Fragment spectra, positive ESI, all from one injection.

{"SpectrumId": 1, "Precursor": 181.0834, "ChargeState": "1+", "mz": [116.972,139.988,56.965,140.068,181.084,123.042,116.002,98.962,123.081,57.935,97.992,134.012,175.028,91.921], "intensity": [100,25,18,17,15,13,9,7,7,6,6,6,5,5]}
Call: Not annotated. Retention 7.1 min.

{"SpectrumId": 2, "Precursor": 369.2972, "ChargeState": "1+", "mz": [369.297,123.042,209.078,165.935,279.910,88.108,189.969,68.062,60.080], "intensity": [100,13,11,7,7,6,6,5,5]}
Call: No annotation. Retention 7.9 min.

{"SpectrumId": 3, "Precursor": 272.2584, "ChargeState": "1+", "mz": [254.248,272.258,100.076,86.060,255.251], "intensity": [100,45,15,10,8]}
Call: Ion C16H34NO2+, likely [M+H]+ of C16H33NO2; structure open. Retention 5.2 min.
Fragment ions: 86.060 C4H8NO+ | 100.076 C5H10NO+ | 254.248 C16H32NO+ (loss of H2O) | 272.258 C16H34NO2+ precursor
Chance of each structure for C16H33NO2 [M+H]+: CCCCCCCCCCCCN1CCOC(O)C1 (in silico), p=11% | none of these, p=89%

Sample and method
Acquired on: Q Exactive
Run type: blank
Method: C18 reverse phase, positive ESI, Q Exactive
Title: SD Zoo - Rhino fecal samples 2019
